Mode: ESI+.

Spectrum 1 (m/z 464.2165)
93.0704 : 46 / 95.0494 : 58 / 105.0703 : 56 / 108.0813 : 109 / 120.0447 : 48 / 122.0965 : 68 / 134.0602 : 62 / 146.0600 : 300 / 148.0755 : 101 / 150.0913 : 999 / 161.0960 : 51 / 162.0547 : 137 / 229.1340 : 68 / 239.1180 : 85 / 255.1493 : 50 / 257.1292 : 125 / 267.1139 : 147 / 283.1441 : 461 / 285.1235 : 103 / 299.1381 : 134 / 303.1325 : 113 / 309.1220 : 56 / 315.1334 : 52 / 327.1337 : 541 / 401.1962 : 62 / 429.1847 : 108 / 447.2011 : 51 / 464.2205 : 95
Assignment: The ion is C26H30N3O5+. Class: Tetrapyrroles and derivatives. Estimated probability 0.98. tR 7.4 min.
Peak formulas, by exact mass: 93.0704: C7H9+; 95.0494: C6H7O+; 105.0703: C8H9+; 108.0813: C7H10N+; 120.0447: C7H6NO+; 122.0965: C8H12N+; 134.0602: C8H8NO+; 146.0600: C9H8NO+; 148.0755: C9H10NO+; 150.0913: C9H12NO+; 161.0960: C11H13O+; 162.0547: C9H8NO2+; 229.1340: C14H17N2O+; 239.1180: C15H15N2O+; 255.1493: C16H19N2O+; 257.1292: C15H17N2O2+; 267.1139: C16H15N2O2+; 283.1441: C17H19N2O2+; 285.1235: C16H17N2O3+; 315.1334: C17H19N2O4+; 327.1337: C18H19N2O4+; 464.2205: C26H30N3O5+ precursor

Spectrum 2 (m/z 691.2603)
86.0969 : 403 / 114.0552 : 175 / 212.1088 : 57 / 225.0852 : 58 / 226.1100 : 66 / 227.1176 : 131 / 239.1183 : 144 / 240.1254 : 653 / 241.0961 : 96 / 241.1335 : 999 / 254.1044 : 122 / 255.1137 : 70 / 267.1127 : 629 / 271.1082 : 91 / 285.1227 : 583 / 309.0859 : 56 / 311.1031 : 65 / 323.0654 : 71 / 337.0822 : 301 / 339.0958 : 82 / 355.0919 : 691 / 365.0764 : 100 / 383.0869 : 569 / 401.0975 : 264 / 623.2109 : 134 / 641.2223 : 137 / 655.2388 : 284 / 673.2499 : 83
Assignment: Likely formula C35H38N4O11 ([M+H]+, ion C35H39N4O11+). Estimated probability 0.92. tR 7.4 min.
Peak formulas, by exact mass: 86.0969: C5H12N+; 114.0552: C5H8NO2+; 227.1176: C14H15N2O+; 239.1183: C15H15N2O+; 240.1254: C15H16N2O+•; 241.1335: C15H17N2O+; 255.1137: C15H15N2O2+; 267.1127: C16H15N2O2+; 271.1082: C15H15N2O3+; 311.1031: C17H15N2O4+; 337.0822: C18H13N2O5+; 355.0919: C18H15N2O6+; 365.0764: C19H13N2O6+; 383.0869: C19H15N2O7+; 401.0975: C19H17N2O8+; 623.2109: C31H33N3O11+•; 655.2388: C35H35N4O9+ (loss of 2 H2O); 673.2499: C35H37N4O10+ (loss of H2O)

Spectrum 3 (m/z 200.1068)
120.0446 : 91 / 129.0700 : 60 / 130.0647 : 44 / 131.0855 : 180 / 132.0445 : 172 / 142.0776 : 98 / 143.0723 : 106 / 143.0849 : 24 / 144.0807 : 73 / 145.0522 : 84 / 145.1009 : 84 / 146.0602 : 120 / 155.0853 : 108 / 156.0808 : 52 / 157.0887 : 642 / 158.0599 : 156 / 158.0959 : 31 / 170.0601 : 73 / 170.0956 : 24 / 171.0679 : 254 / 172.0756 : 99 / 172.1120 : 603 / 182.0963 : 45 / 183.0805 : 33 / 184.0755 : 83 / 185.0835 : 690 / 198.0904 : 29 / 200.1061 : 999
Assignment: Likely formula C13H13NO ([M+H]+, ion C13H14NO+). Estimated probability 0.79. tR 7.4 min.
Peak formulas, by exact mass: 120.0446: C7H6NO+ (loss of C6H8); 129.0700: C10H9+ (loss of C3H5NO); 130.0647: C9H8N+ (loss of C4H6O); 131.0855: C10H11+ (loss of C3H3NO); 132.0445: C8H6NO+ (loss of C5H8); 142.0776: C11H10+•; 143.0723: C10H9N+•; 144.0807: C10H10N+ (loss of C3H4O); 145.0522: C9H7NO+•; 145.1009: C11H13+ (loss of C2HNO); 146.0602: C9H8NO+ (loss of C4H6); 155.0853: C12H11+ (loss of CH3NO); 156.0808: C11H10N+ (loss of C2H4O); 157.0887: C11H11N+•; 158.0599: C10H8NO+ (loss of C3H6); 158.0959: C11H12N+ (loss of C2H2O); 170.0601: C11H8NO+ (loss of C2H6); 171.0679: C11H9NO+•; 172.0756: C11H10NO+ (loss of C2H4); 172.1120: C12H14N+ (loss of CO); 182.0963: C13H12N+ (loss of H2O); 183.0805: C13H11O+ (loss of NH3); 184.0755: C12H10NO+ (loss of CH4); 185.0835: C12H11NO+•; 200.1061: C13H14NO+ precursor

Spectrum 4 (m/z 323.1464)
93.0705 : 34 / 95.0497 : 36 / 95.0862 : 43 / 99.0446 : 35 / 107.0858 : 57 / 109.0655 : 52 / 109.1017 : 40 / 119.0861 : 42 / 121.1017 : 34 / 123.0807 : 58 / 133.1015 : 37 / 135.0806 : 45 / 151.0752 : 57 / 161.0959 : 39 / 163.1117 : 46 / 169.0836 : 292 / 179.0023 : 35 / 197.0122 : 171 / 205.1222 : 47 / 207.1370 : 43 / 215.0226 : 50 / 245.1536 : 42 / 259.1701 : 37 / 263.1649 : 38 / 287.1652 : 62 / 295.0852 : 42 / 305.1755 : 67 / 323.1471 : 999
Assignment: The ion is C15H24NaO6+. Estimated probability 0.91. tR 7.5 min.
Peak formulas, by exact mass: 93.0705: C7H9+; 95.0497: C6H7O+; 95.0862: C7H11+; 99.0446: C5H7O2+; 107.0858: C8H11+; 109.0655: C7H9O+; 109.1017: C8H13+; 119.0861: C9H11+; 121.1017: C9H13+; 123.0807: C8H11O+; 133.1015: C10H13+; 135.0806: C9H11O+; 151.0752: C9H11O2+; 161.0959: C11H13O+; 163.1117: C11H15O+; 169.0836: C7H14NaO3+; 205.1222: C13H17O2+; 323.1471: C15H24NaO6+ precursor

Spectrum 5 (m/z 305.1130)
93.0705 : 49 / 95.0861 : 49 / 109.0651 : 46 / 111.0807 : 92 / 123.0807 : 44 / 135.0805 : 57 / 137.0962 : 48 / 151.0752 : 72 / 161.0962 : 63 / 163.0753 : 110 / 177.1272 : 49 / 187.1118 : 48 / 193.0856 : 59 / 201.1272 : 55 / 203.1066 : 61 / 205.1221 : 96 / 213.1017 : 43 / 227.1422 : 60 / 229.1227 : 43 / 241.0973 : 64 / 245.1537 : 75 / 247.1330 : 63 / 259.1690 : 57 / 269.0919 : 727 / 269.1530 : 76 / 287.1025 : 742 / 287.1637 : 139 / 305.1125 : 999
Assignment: Ion formula probably C15H17N2O5+. Estimated probability 0.61. tR 7.5 min.
Peak formulas, by exact mass: 93.0705: C7H9+; 95.0861: C7H11+; 109.0651: C7H9O+; 111.0807: C7H11O+; 123.0807: C8H11O+; 135.0805: C9H11O+; 137.0962: C9H13O+; 151.0752: C9H11O2+; 161.0962: C11H13O+; 163.0753: C10H11O2+; 177.1272: C12H17O+; 187.1118: C13H15O+; 193.0856: C11H13O3+; 201.1272: C14H17O+; 203.1066: C13H15O2+; 205.1221: C13H17O2+ (loss of C2N2O3); 213.1017: C13H13N2O+ (loss of C2H4O4); 241.0973: C14H13N2O2+ (loss of CH2O2 + H2O); 269.0919: C15H13N2O3+ (loss of 2 H2O); 287.1025: C15H15N2O4+ (loss of H2O); 305.1125: C15H17N2O5+ precursor

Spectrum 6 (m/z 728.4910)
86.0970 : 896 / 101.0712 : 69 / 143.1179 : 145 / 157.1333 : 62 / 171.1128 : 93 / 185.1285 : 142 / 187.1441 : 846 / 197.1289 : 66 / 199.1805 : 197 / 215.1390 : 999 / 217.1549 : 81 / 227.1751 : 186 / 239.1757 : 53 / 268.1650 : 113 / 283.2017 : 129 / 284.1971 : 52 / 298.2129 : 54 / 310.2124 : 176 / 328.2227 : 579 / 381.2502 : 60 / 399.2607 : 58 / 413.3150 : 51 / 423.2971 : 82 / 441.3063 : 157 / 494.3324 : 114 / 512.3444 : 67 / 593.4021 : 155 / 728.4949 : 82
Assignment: Likely formula C35H65N7O9 ([M+H]+, ion C35H66N7O9+). Class: Carboxylic acids and derivatives. Estimated probability 0.99. tR 7.6 min.
Peak formulas, by exact mass: 86.0970: C5H12N+; 101.0712: C4H9N2O+; 143.1179: C7H15N2O+; 157.1333: C8H17N2O+; 171.1128: C8H15N2O2+; 185.1285: C9H17N2O2+; 187.1441: C9H19N2O2+; 197.1289: C10H17N2O2+; 199.1805: C11H23N2O+; 215.1390: C10H19N2O3+; 217.1549: C10H21N2O3+; 227.1751: C12H23N2O2+; 239.1757: C13H23N2O2+; 283.2017: C15H27N2O3+; 284.1971: C14H26N3O3+; 298.2129: C15H28N3O3+; 310.2124: C16H28N3O3+; 328.2227: C16H30N3O4+; 512.3444: C25H46N5O6+; 593.4021: C30H53N6O6+; 728.4949: C35H66N7O9+ precursor

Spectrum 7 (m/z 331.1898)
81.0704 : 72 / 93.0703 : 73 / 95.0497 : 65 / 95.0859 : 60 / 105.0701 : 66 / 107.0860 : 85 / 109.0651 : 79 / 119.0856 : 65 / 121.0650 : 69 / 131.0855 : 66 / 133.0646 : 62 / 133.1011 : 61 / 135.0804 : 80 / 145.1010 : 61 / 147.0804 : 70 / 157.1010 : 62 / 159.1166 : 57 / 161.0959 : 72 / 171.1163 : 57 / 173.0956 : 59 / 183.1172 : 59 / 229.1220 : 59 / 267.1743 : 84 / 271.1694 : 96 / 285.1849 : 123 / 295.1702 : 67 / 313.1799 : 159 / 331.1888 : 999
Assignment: No annotation. tR 7.6 min.

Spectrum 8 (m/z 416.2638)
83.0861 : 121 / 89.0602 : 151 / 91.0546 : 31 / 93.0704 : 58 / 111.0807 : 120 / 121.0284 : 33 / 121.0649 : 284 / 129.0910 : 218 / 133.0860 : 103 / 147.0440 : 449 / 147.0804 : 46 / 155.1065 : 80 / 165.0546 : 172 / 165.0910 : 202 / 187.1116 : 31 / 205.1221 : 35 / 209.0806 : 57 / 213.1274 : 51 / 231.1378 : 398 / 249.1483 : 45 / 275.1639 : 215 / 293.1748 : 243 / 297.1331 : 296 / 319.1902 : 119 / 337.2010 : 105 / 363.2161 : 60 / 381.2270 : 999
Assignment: Likely formula C21H34O7 ([M+NH4]+, ion C21H38NO7+). Class: Organooxygen compounds. Estimated probability 0.97. tR 7.6 min.
Peak formulas, by exact mass: 83.0861: C6H11+; 89.0602: C4H9O2+; 93.0704: C7H9+; 111.0807: C7H11O+; 121.0649: C8H9O+; 129.0910: C7H13O2+; 133.0860: C6H13O3+; 147.0440: C9H7O2+; 147.0804: C10H11O+; 155.1065: C9H15O2+; 165.0546: C9H9O3+; 165.0910: C10H13O2+; 209.0806: C11H13O4+; 213.1274: C15H17O+; 319.1902: C19H27O4+ (loss of C2H11NO3); 337.2010: C19H29O5+ (loss of C2H9NO2); 363.2161: C21H31O5+ (loss of 2 H2O + NH3); 381.2270: C21H33O6+ (loss of H2O + NH3)

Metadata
Source given for the study: environmental samples
Acquired on: Q Exactive
Preparation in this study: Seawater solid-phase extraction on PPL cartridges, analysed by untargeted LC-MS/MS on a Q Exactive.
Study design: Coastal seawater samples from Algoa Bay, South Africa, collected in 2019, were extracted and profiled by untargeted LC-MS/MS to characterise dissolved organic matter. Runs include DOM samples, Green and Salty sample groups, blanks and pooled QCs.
Extract: PPL solid-phase extraction
Material: coastal sea water DOM
Project: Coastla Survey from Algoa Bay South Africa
